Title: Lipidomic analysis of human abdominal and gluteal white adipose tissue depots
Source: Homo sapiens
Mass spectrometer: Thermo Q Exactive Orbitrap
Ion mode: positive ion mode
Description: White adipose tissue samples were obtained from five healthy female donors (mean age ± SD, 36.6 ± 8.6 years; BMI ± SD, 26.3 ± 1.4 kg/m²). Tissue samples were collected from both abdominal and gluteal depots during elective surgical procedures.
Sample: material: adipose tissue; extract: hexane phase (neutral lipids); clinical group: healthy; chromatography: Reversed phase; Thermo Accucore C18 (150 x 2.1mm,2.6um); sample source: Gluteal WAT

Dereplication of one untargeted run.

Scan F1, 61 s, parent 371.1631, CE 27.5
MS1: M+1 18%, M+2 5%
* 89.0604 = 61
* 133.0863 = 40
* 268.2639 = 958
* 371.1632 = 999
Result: No annotation.

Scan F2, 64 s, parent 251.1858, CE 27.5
* 57.0708 = 176 <C4H9+>
* 59.0500 = 999 <C3H7O+>
* 83.0863 = 117 <C6H11+>
* 89.0604 = 363 <C4H9O2+>
* 95.0861 = 155 <C7H11+>
* 98.9847 = 337
* 101.0967 = 423 <C6H13O+>
* 117.0915 = 214 <C6H13O2+>
* 153.0702 = 131
* 233.0367 = 123
Result: Ion C12H27O5+, likely [M+H]+ of C12H26O5; structure open. Confidence 0.96.

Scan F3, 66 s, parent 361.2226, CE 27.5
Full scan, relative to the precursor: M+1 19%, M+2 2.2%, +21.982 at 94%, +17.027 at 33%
* 129.0186 = 999 <C5H5O4+>
* 157.0134 = 69 <C6H5O5+>
* 185.0812 = 450 <C9H13O4+>
* 245.1387 = 63
Result: Level 2: Tributyl citrate | C18H32O7 | [M+H]+ | CCCCOC(=O)CC(O)(CC(=O)OCCCC)C(=O)OCCCC

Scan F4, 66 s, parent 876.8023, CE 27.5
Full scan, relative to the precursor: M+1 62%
* 67.0551 = 148 <C5H7+>
* 69.0707 = 151 <C5H9+>
* 81.0706 = 272 <C6H9+>
* 83.0862 = 250 <C6H11+>
* 95.0861 = 322 <C7H11+>
* 97.1017 = 206 <C7H13+>
* 109.1017 = 231 <C8H13+>
* 265.2530 = 201 <C18H33O+>
* 577.5198 = 999 <C37H69O4+>
* 603.5353 = 528
Result: [M+NH4]+ of TG 52:2, C55H102O6 (rule-based lipid annotation).

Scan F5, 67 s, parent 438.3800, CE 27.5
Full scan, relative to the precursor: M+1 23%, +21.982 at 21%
* 57.0706 = 117 <C4H9+>
* 71.0863 = 147 <C5H11+>
* 80.9485 = 242
* 85.1018 = 141 <C6H13+>
* 89.0603 = 999
* 96.9647 = 115
* 133.0862 = 924
* 149.1174 = 211
* 151.0968 = 129 <C6H15O4+>
* 239.1493 = 344 <C10H23O6+>
Result: Ion C23H52NO6+, likely [M+NH4]+ of C23H48O6; structure open. Class: Organooxygen compounds. Confidence 0.94.
Ranked candidates for C23H48O6 [M+NH4]+: 2-[2-[2-[2-(2-tridecoxyethoxy)ethoxy]ethoxy]ethoxy]ethanol, CCCCCCCCCCCCCOCCOCCOCCOCCOCCO, p=0.30; none of these, p=0.70

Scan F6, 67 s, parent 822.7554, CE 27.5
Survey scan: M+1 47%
* 57.0708 = 285 <C4H9+>
* 71.0863 = 329 <C5H11+>
* 81.0706 = 416 <C6H9+>
* 83.0862 = 341 <C6H11+>
* 95.0861 = 547 <C7H11+>
* 97.1018 = 230 <C7H13+>
* 109.1018 = 343 <C8H13+>
* 523.4731 = 776 <C33H63O4+>
* 549.4887 = 999 <C35H65O4+>
* 577.5196 = 616
Result: Lipid: TG 48:1 (C51H96O6, [M+NH4]+). Sum composition; the individual chains are not resolved.

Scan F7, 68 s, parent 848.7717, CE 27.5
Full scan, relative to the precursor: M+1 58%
* 69.0707 = 238 <C5H9+>
* 81.0706 = 364 <C6H9+>
* 83.0862 = 308 <C6H11+>
* 95.0861 = 469 <C7H11+>
* 97.1018 = 261 <C7H13+>
* 109.1017 = 304 <C8H13+>
* 135.1171 = 237
* 549.4888 = 999 <C35H65O4+>
* 575.5044 = 640 <C37H67O4+>
* 577.5200 = 476 <C37H69O4+>
Result: Level 3: TG 50:2 | C53H98O6 | [M+NH4]+. Sum composition; the individual chains are not resolved.

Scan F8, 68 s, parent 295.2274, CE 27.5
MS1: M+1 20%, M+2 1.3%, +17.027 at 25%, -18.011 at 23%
* 57.0707 = 925 <C4H9+>
* 69.0707 = 438 <C5H9+>
* 81.0706 = 581 <C6H9+>
* 83.0862 = 677 <C6H11+>
* 95.0861 = 470 <C7H11+>
* 109.0653 = 842 <C7H9O+>
* 137.0600 = 999 <C8H9O2+>
* 164.9208 = 550
* 167.1434 = 785 <C11H19O+>
* 277.2167 = 763 <C18H29O2+>
Result: Composition C18H31O3+; not identified further. Confidence 0.99.

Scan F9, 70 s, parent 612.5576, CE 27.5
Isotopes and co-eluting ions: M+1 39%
* 66.0981 = 352
* 69.0706 = 240 <C5H9+>
* 71.0862 = 283 <C5H11+>
* 81.0705 = 236 <C6H9+>
* 83.0862 = 227 <C6H11+>
* 95.0861 = 539 <C7H11+>
* 109.1017 = 289 <C8H13+>
* 313.2739 = 999
* 339.2893 = 865
* 577.5192 = 906
Result: [M+NH4]+ of DG 16:0_18:1, C37H70O5 (rule-based lipid annotation). Double-bond positions are not determined.

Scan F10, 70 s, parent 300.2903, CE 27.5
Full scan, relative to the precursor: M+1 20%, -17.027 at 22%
* 57.0707 = 75 <C4H9+>
* 58.0660 = 141 <C3H8N+>
* 71.0863 = 34 <C5H11+>
* 89.0604 = 98
* 104.0711 = 155 <C4H10NO2+>
* 109.1015 = 22 <C8H13+>
* 133.0862 = 82
* 140.1436 = 43 <C9H18N+>
* 180.8946 = 30
* 300.2901 = 999 <C18H38NO2+ (precursor)>
Result: Composition C18H38NO2+; not identified further. Confidence 0.99.

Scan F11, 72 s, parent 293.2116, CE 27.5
* 57.0708 = 999 <C4H9+>
* 66.0460 = 150
* 81.0706 = 97 <C6H9+>
* 101.0602 = 598 <C5H9O2+>
* 149.0963 = 115 <C10H13O+>
* 164.9209 = 94
* 247.1696 = 261 <C16H23O2+>
* 275.1643 = 157
* 275.2011 = 118 <C18H27O2+>
* 293.2115 = 287 <C18H29O3+ (precursor)>
Result: Composition C18H29O3+; not identified further. Confidence 0.98.

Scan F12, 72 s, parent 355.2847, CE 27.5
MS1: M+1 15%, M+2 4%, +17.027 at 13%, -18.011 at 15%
* 57.0707 = 952 <C4H9+>
* 69.0706 = 580 <C5H9+>
* 71.0863 = 539 <C5H11+>
* 81.0705 = 903 <C6H9+>
* 83.0862 = 602 <C6H11+>
* 95.0861 = 999 <C7H11+>
* 96.9634 = 725
* 109.1017 = 995 <C8H13+>
* 123.1172 = 595
* 355.2842 = 767 <C21H39O4+ (precursor)>
Result: Composition C21H39O4+; not identified further. May be an in-source fragment. Confidence 1.00.

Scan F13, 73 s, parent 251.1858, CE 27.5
* 57.0344 = 93 <C3H5O+>
* 57.0707 = 141 <C4H9+>
* 59.0500 = 999 <C3H7O+>
* 80.9485 = 221
* 81.0705 = 116 <C6H9+>
* 89.0603 = 306 <C4H9O2+>
* 95.0861 = 118 <C7H11+>
* 98.9847 = 229
* 101.0966 = 400 <C6H13O+>
* 117.0914 = 174 <C6H13O2+>
Result: Ion C12H27O5+, likely [M+H]+ of C12H26O5; structure open. Confidence 0.97.

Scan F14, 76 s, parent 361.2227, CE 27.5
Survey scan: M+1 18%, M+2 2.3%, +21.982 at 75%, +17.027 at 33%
* 129.0186 = 999 <C5H5O4+>
* 157.0134 = 72 <C6H5O5+>
* 185.0811 = 473 <C9H13O4+>
* 245.1386 = 62
Result: C18H32O7, seen as [M+H]+. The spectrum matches Tributyl citrate, C(O)(CC(=O)OCCCC)(CC(=O)OCCCC)C(=O)OCCCC (MSI level 2).

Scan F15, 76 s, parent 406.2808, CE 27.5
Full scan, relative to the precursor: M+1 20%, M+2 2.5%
* 80.9485 = 455
* 82.9456 = 199
* 96.9617 = 111
* 96.9652 = 532
* 129.0185 = 724 <C5H5O4+>
* 157.0135 = 102 <C6H5O5+>
* 164.9210 = 207
* 185.0811 = 999 <C9H13O4+>
* 212.1188 = 268
* 245.1389 = 192 <C12H21O5+>
Result: Ion C20H40NO7+, likely [M+NH4]+ of C20H36O7; structure open. Confidence 0.91.
Ranked candidates for C20H36O7 [M+NH4]+: CCCCCCOC(=O)C(O)(CC(=O)OCCCC)CC(=O)OCCCC, p=0.20; CCCCCCOC(=O)CC(O)(CC(=O)OCCCC)C(=O)OCCCC (in silico), p=0.12; none of these, p=0.68

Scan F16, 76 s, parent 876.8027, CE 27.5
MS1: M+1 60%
* 69.0707 = 164 <C5H9+>
* 81.0706 = 221 <C6H9+>
* 83.0862 = 246 <C6H11+>
* 95.0861 = 322 <C7H11+>
* 97.1018 = 170 <C7H13+>
* 109.1017 = 197 <C8H13+>
* 135.1171 = 156
* 265.2530 = 199 <C18H33O+>
* 577.5199 = 999 <C37H69O4+>
* 603.5356 = 519 <C39H71O4+>
Result: Lipid: TG 52:2 (C55H102O6, [M+NH4]+).

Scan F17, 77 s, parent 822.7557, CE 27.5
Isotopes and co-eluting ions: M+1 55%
* 57.0708 = 296 <C4H9+>
* 71.0863 = 374 <C5H11+>
* 81.0706 = 335 <C6H9+>
* 83.0862 = 287 <C6H11+>
* 95.0862 = 493 <C7H11+>
* 97.1018 = 302 <C7H13+>
* 109.1017 = 309 <C8H13+>
* 523.4732 = 769 <C33H63O4+>
* 549.4890 = 999 <C35H65O4+>
* 577.5198 = 639 <C37H69O4+>
Result: Lipid: TG 48:1 (C51H96O6, [M+NH4]+).

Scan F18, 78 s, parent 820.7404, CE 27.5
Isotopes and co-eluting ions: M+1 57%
* 67.0551 = 320 <C5H7+>
* 69.0707 = 373 <C5H9+>
* 81.0706 = 490 <C6H9+>
* 83.0862 = 356 <C6H11+>
* 95.0861 = 534 <C7H11+>
* 97.1017 = 345 <C7H13+>
* 521.4576 = 999 <C33H61O4+>
* 547.4731 = 583 <C35H63O4+>
* 549.4890 = 758 <C35H65O4+>
* 575.5042 = 409 <C37H67O4+>
Result: Lipid: TG 48:2 (C51H94O6, [M+NH4]+).

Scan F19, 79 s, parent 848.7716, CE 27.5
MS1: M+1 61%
* 71.0863 = 226 <C5H11+>
* 81.0705 = 373 <C6H9+>
* 83.0862 = 348 <C6H11+>
* 95.0861 = 409 <C7H11+>
* 97.1017 = 275 <C7H13+>
* 109.1017 = 338 <C8H13+>
* 121.1016 = 256
* 549.4886 = 999 <C35H65O4+>
* 575.5044 = 581 <C37H67O4+>
* 577.5198 = 419 <C37H69O4+>
Result: [M+NH4]+ of TG 50:2, C53H98O6 (rule-based lipid annotation).

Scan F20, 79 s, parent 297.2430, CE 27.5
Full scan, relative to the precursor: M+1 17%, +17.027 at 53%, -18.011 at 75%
* 57.0708 = 405 <C4H9+>
* 69.0707 = 336 <C5H9+>
* 71.0863 = 419 <C5H11+>
* 81.0706 = 664 <C6H9+>
* 95.0861 = 753 <C7H11+>
* 107.0860 = 361 <C8H11+>
* 109.1017 = 765 <C8H13+>
* 121.1016 = 532
* 279.2324 = 999 <C18H31O2+>
* 297.2407 = 292 <C18H33O3+ (precursor)>
Result: Composition C18H33O3+; not identified further. Confidence 1.00.
